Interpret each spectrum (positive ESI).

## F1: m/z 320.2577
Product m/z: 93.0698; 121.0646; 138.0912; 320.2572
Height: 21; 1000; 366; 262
label: C7H9+; C8H9O+; C8H12NO+; C20H34NO2+ precursor
Assignment: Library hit: CCCCCCCCCCCC(=O)NCCc1ccc(O)cc1; C20H33NO2; [M+H]+. The spectrum does not place double bonds or branches. RT = 5.3 min

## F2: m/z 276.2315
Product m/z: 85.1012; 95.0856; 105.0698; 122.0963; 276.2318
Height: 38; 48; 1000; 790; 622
label: C6H13+; C7H11+; C8H9+; C8H12N+ from *NCCc1ccccc1; C18H30NO+ precursor
Assignment: phenylethylamide 275, C18H29NO, [M+H]+, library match (level 2). SMILES CCCCCCCCCC(=O)NCCc1ccccc1. Belongs to Fatty Acyls. RT = 5.4 min

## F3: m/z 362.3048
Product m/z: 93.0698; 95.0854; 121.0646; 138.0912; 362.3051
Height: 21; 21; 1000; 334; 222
label: -; -; C8H9O+; C8H12NO+; C23H40NO2+ precursor
Assignment: The ion is C23H40NO2+. Likely class: Phenols. (p = 1.00). RT = 6.1 min

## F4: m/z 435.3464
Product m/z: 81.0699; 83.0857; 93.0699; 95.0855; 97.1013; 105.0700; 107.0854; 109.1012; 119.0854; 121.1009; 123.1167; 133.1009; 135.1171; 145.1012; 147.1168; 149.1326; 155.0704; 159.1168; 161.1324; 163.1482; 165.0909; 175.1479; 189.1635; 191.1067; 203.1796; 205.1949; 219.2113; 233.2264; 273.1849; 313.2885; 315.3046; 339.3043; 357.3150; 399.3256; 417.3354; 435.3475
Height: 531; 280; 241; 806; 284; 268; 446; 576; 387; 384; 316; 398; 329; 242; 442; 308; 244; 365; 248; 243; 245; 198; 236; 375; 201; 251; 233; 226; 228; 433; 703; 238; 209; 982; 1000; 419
label: C6H9+; C6H11+; C7H9+; C7H11+; C7H13+; C8H9+; C8H11+; C8H13+; C9H11+; C9H13+; C9H15+; C10H13+; C10H15+; C11H13+; C11H15+; C11H17+; -; C12H15+; C12H17+; -; C10H13O2+; C13H19+; C14H21+; C12H15O2+; -; C15H25+; -; C17H29+; -; C23H37+; -; -; -; C27H43O2+; C27H45O3+; C27H47O4+ precursor
Assignment: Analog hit: 15-ketocholestane | CC(C)CCCC(C)C1CC(=O)C2C3CCC4CC(O)CCC4(C)C3CCC12C | [M+H]+ | delta +31.9898 | +O2. (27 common, 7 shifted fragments) That gives C27H46O4 ([M+H]+). The scaffold is a hypothesis. RT = 6.5 min

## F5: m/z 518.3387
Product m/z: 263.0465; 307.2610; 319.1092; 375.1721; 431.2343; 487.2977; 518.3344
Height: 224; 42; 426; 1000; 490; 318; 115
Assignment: Unassigned. RT = 6.5 min

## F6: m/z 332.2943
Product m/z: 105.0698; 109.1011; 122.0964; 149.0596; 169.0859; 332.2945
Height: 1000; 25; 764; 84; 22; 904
label: C8H9+; -; C8H12N+; -; -; C22H38NO+ precursor
Assignment: Likely formula C22H37NO ([M+H]+, ion C22H38NO+). Likely class: Fatty Acyls. (p = 0.99). RT = 6.6 min.
Possible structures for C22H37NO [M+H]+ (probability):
  phenylethylamide 331, CCCCCCCCCCCCCC(=O)NCCc1ccccc1: 0.30
  other: 0.70

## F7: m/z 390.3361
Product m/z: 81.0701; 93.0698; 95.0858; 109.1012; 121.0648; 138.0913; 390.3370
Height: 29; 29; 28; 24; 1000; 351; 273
label: -; -; -; -; C8H9O+; C8H12NO+; C25H44NO2+ precursor
Assignment: Likely formula C25H43NO2 ([M+H]+, ion C25H44NO2+). Likely class: Phenols. (p = 0.99). RT = 6.6 min

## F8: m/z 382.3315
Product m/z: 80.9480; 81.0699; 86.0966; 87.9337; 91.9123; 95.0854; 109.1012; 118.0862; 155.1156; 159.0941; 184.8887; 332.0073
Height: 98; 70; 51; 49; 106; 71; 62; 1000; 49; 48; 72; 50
label: -; C6H9+; C5H12N+; -; -; C7H11+; C8H13+; C5H12NO2+; -; -; -; -
Assignment: Likely formula C23H43NO3 ([M+H]+, ion C23H44NO3+). Likely class: Carboxylic acids and derivatives. (p = 0.92). RT = 6.6 min

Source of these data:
Sample origin: Homo sapiens
MS platform: Q Exactive
This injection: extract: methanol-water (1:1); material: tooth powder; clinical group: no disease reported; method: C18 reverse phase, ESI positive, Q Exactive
Dataset: phase2 1000 teeth
Tags: Teeth, Stains
Repository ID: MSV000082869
